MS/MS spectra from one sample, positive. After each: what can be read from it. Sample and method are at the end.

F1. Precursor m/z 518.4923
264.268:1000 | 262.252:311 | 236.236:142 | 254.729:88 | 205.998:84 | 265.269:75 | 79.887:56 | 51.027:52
Cer 34:2;O2, C34H65NO3, [M+H-H2O]+; ceramide by its class-specific fragments. Elutes at 596 s.
Peak assignments: 262.252 C18H32N+ | 264.268 C18H34N+

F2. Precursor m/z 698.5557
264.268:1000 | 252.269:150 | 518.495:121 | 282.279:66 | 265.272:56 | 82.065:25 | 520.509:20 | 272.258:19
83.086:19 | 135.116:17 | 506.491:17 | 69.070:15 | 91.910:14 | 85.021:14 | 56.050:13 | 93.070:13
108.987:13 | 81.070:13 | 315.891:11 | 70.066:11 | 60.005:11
Fragments are those of a hexosylceramide. Mass fits HexCer 18:1;O2/16:1, C40H75NO8, as [M+H]+. Double-bond positions are not determined. Elutes at 568 s.
Peak assignments: 252.269 C17H34N+ | 264.268 C18H34N+ | 282.279 C18H36NO+

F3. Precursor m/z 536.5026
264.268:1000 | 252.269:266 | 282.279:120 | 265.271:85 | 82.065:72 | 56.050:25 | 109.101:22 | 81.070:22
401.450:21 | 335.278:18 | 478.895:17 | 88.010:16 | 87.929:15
Head-group and chain ions give ceramide: Cer 18:1;O2/16:1, C34H65NO3, [M+H]+. Elutes at 568 s.
Peak assignments: 82.065 C5H8N+ | 252.269 C17H34N+ | 264.268 C18H34N+ | 282.279 C18H36NO+

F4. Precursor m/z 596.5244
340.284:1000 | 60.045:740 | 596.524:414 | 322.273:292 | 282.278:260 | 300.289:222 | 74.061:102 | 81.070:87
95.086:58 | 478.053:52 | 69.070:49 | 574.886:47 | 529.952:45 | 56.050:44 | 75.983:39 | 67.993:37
Ion formula C36H70NO5+; adduct and structure open. Elutes at 509 s.
Peak assignments: 56.050 C3H6N+ | 60.045 C2H6NO+ | 69.070 C5H9+ | 74.061 C3H8NO+ | 81.070 C6H9+ | 95.086 C7H11+ | 282.278 C18H36NO+ | 300.289 C18H38NO2+ | 322.273 C20H36NO2+ | 340.284 C20H38NO3+ | 596.524 precursor

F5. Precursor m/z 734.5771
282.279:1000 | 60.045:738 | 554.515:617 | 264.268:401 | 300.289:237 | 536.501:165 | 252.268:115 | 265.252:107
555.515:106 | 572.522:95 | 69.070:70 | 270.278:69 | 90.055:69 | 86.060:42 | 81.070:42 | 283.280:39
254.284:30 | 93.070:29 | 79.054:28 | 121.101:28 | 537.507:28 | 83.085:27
Likely formula C40H79NO10 ([M+H]+, ion C40H80NO10+). Elutes at 550 s.
Peak assignments: 60.045 C2H6NO+ | 69.070 C5H9+ | 81.070 C6H9+ | 86.060 C4H8NO+ | 90.055 C3H8NO2+ | 252.268 C17H34N+ | 264.268 C18H34N+ | 265.252 C18H33O+ | 282.279 C18H36NO+ | 300.289 C18H38NO2+ | 554.515 C34H68NO4+

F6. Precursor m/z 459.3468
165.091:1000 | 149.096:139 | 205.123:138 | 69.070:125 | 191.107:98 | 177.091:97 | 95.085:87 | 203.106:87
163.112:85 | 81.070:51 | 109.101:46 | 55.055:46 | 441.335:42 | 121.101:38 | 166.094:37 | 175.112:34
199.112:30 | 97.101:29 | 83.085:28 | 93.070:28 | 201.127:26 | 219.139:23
Ion formula C29H47O4+; adduct and structure open. Class: Prenol lipids. Elutes at 471 s.
Peak assignments: 55.055 C4H7+ | 69.070 C5H9+ | 81.070 C6H9+ | 95.085 C7H11+ | 109.101 C8H13+ | 149.096 C10H13O+ | 163.112 C11H15O+ | 165.091 C10H13O2+ | 177.091 C11H13O2+ | 191.107 C12H15O2+ | 203.106 C13H15O2+ | 205.123 C13H17O2+ | 441.335 C29H45O3+

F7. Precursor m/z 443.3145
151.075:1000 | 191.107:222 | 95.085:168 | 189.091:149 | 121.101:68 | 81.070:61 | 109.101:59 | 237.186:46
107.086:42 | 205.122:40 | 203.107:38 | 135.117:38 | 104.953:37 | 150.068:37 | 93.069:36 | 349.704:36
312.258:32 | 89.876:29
Ion formula C28H43O4+; adduct and structure open. Class: Prenol lipids. Elutes at 457 s.
Peak assignments: 81.070 C6H9+ | 95.085 C7H11+ | 107.086 C8H11+ | 109.101 C8H13+ | 121.101 C9H13+ | 151.075 C9H11O2+ | 189.091 C12H13O2+ | 191.107 C12H15O2+ | 237.186 C15H25O2+

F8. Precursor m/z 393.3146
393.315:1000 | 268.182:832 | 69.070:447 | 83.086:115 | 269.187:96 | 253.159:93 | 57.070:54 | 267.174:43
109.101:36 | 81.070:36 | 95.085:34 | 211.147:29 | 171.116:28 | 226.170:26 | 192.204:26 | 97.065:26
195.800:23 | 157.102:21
Ion formula C28H41O+; adduct and structure open. Class: Steroids and steroid derivatives. Elutes at 576 s.
Peak assignments: 57.070 C4H9+ | 69.070 C5H9+ | 81.070 C6H9+ | 83.086 C6H11+ | 95.085 C7H11+ | 109.101 C8H13+ | 253.159 C18H21O+ | 267.174 C19H23O+ | 268.182 C19H24O+• | 393.315 precursor

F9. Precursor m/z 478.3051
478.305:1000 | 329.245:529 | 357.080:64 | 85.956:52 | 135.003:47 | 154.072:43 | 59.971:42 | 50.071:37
No annotation. Elutes at 511 s.

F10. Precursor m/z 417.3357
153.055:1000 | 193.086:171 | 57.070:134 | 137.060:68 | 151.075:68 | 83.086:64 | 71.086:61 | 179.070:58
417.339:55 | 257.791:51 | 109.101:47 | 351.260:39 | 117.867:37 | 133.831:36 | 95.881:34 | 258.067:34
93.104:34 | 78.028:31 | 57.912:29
Ion formula C27H45O3+; adduct and structure open. Elutes at 582 s.
Peak assignments: 57.070 C4H9+ | 71.086 C5H11+ | 83.086 C6H11+ | 109.101 C8H13+ | 137.060 C8H9O2+ | 151.075 C9H11O2+ | 153.055 C8H9O3+ | 179.070 C10H11O3+ | 193.086 C11H13O3+ | 417.339 precursor
Structure candidates for C27H44O3 [M+H]+, most likely first: CC(=CCC1=CC(=O)C(C)=C(O)C1=O)CCCC(C)CCCC(C)CCCC(C)C, p=7% | 2-hexadecyl-2,8-dimethyl-3,4-dihydrochromene-5,6-dione, CCCCCCCCCCCCCCCCC1(C)CCC2=C(O1)C(C)=CC(=O)C2=O, p=4% | not listed, p=89%

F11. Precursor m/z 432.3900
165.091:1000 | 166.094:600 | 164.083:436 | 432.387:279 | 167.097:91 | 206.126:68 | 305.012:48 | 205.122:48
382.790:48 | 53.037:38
Unassigned. Elutes at 603 s.

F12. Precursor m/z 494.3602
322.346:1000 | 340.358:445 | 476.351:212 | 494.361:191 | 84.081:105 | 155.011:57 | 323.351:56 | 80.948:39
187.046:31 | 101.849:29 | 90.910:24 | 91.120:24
LPE O-20:1, C25H52NO6P, [M+H]+ (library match). The chain is known only by its carbons and double bonds. (ether lysophosphatidylethanolamine). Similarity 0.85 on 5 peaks. Elutes at 461 s.
Peak assignments: 155.011 C3H8O5P+ | 322.346 C22H44N+ | 340.358 C22H46NO+ | 476.351 C25H51NO5P+ | 494.361 precursor

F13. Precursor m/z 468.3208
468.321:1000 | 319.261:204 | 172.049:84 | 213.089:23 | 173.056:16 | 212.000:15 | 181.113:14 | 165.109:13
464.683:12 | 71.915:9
No annotation. Elutes at 494 s.

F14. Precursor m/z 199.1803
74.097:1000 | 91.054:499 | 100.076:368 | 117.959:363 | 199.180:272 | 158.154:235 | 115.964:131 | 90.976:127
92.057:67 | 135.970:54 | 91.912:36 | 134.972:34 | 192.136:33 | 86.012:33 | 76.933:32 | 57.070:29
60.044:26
Likely formula C11H22N2O ([M+H]+, ion C11H23N2O+). Class: Organic carbonic acids and derivatives. Elutes at 532 s.
Peak assignments: 74.097 C4H12N+ | 91.054 C7H7+ | 100.076 C5H10NO+ | 158.154 C9H20NO+ | 199.180 precursor
Structure candidates for C11H22N2O [M+H]+, most likely first: 3-cyclohexyl-1,1-diethylurea, CCN(CC)C(=O)NC1CCCCC1, p=38% | not listed, p=62%

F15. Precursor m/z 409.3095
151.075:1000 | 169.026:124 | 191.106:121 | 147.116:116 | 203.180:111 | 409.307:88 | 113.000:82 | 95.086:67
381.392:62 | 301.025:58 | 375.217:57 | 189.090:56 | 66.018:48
Ion formula C28H41O2+; adduct and structure open. Elutes at 461 s.
Peak assignments: 95.086 C7H11+ | 147.116 C11H15+ | 151.075 C9H11O2+ | 189.090 C12H13O2+ | 191.106 C12H15O2+ | 203.180 C15H23+ | 409.307 precursor

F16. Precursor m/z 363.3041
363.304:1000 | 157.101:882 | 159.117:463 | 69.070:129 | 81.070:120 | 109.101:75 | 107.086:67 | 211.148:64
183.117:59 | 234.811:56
Precursor ion composition C27H39+; no structure assigned. Elutes at 563 s.
Peak assignments: 69.070 C5H9+ | 81.070 C6H9+ | 107.086 C8H11+ | 109.101 C8H13+ | 157.101 C12H13+ | 159.117 C12H15+ | 183.117 C14H15+ | 211.148 C16H19+ | 363.304 precursor

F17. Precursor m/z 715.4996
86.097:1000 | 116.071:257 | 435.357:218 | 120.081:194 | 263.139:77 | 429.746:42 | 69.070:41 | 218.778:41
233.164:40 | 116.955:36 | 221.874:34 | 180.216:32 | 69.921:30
Likely formula C40H66N4O7 ([M+H]+, ion C40H67N4O7+). Class: Polypeptides. Elutes at 472 s.
Peak assignments: 69.070 C5H9+ | 86.097 C5H12N+ | 116.071 C5H10NO2+ | 120.081 C8H10N+ | 233.164 C14H21N2O+ | 263.139 C14H19N2O3+ | 435.357 C26H47N2O3+

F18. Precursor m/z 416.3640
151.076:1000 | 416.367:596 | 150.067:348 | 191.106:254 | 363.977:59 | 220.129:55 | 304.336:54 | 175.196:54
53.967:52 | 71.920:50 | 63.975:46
Unassigned. Elutes at 590 s.

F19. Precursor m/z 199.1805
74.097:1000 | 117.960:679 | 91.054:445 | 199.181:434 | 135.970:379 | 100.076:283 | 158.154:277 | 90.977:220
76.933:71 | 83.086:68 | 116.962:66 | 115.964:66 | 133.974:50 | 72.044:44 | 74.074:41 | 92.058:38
Likely formula C11H22N2O ([M+H]+, ion C11H23N2O+). Class: Organic carbonic acids and derivatives. Elutes at 502 s.
Peak assignments: 72.044 C3H6NO+ | 74.097 C4H12N+ | 83.086 C6H11+ | 91.054 C7H7+ | 100.076 C5H10NO+ | 158.154 C9H20NO+ | 199.181 precursor
Structure candidates for C11H22N2O [M+H]+, most likely first: 3-cyclohexyl-1,1-diethylurea, CCN(CC)C(=O)NC1CCCCC1, p=38% | not listed, p=62%

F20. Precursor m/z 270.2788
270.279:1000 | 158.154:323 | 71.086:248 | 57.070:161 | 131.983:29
Likely formula C17H35NO ([M+H]+, ion C17H36NO+). Elutes at 472 s.
Peak assignments: 57.070 C4H9+ | 71.086 C5H11+ | 158.154 C9H20NO+ | 270.279 precursor
Structure candidates for C17H35NO [M+H]+, most likely first: N,N-bis(2-ethylhexyl)formamide, CCCCC(CC)CN(C=O)CC(CC)CCCC, p=28% | N,N-dioctylformamide, CCCCCCCCN(C=O)CCCCCCCC, p=6% | N-octylnonanamide, CCCCCCCCNC(=O)CCCCCCCC, p=4% | not listed, p=62%

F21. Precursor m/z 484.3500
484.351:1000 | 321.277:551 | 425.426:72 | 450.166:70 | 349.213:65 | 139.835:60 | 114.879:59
No annotation. Elutes at 471 s.

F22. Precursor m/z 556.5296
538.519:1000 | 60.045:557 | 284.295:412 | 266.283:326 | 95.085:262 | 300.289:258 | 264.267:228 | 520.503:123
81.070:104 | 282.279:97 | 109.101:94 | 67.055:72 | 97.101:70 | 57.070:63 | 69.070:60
Likely formula C34H69NO4 ([M+H]+, ion C34H70NO4+). Class: Sphingolipids. Elutes at 561 s.
Peak assignments: 57.070 C4H9+ | 60.045 C2H6NO+ | 67.055 C5H7+ | 69.070 C5H9+ | 81.070 C6H9+ | 95.085 C7H11+ | 97.101 C7H13+ | 109.101 C8H13+ | 266.283 C18H36N+ | 282.279 C18H36NO+ | 284.295 C18H38NO+ | 300.289 C18H38NO2+ | 538.519 C34H68NO3+

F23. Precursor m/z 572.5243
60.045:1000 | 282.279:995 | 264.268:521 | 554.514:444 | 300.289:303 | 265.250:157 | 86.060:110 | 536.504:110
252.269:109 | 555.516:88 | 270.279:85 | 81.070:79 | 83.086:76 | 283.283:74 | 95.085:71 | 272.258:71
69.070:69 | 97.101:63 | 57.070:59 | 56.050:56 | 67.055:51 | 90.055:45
Likely formula C34H69NO5 ([M+H]+, ion C34H70NO5+). Class: Sphingolipids. Elutes at 550 s.
Peak assignments: 56.050 C3H6N+ | 57.070 C4H9+ | 60.045 C2H6NO+ | 67.055 C5H7+ | 69.070 C5H9+ | 81.070 C6H9+ | 83.086 C6H11+ | 86.060 C4H8NO+ | 90.055 C3H8NO2+ | 95.085 C7H11+ | 97.101 C7H13+ | 252.269 C17H34N+ | 264.268 C18H34N+ | 270.279 C17H36NO+ | 272.258 C16H34NO2+ | 282.279 C18H36NO+ | 300.289 C18H38NO2+ | 536.504 C34H66NO3+ | 554.514 C34H68NO4+

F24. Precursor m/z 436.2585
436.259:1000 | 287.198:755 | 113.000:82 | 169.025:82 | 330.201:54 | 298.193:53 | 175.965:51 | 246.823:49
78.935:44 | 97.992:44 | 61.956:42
Not annotated. Elutes at 466 s.

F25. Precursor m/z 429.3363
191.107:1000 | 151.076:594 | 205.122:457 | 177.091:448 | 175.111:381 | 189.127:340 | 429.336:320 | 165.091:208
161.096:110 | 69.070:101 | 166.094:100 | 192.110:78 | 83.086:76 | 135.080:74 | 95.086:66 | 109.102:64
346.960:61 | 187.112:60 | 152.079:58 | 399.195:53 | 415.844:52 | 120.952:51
Ion formula C28H45O3+; adduct and structure open. Class: Prenol lipids. Elutes at 494 s.
Peak assignments: 69.070 C5H9+ | 83.086 C6H11+ | 95.086 C7H11+ | 109.102 C8H13+ | 135.080 C9H11O+ | 151.076 C9H11O2+ | 161.096 C11H13O+ | 165.091 C10H13O2+ | 175.111 C12H15O+ | 177.091 C11H13O2+ | 187.112 C13H15O+ | 189.127 C13H17O+ | 191.107 C12H15O2+ | 205.122 C13H17O2+ | 429.336 precursor
Structure candidates, most likely first: 13'-Carboxy-gamma-tocopherol, Cc1c(O)cc2c(c1C)OC(C)(CCCC(C)CCCC(C)CCCC(C)C(=O)O)CC2 as [M+H-H2O]+, p=28% | CC(C)=CCCC(C)=CCCC(C)=CCCC(C)(O)CCc1cc(O)c(C)c(C)c1O as [M+H]+, p=3% | not listed, p=69%

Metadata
Sample origin: Homo sapiens
Instrument: Q Exactive
Preparation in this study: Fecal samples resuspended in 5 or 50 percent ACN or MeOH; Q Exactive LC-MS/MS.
Material: feces
Extract: 5% methanol
Title: Fecal characterization test dataset
Accession: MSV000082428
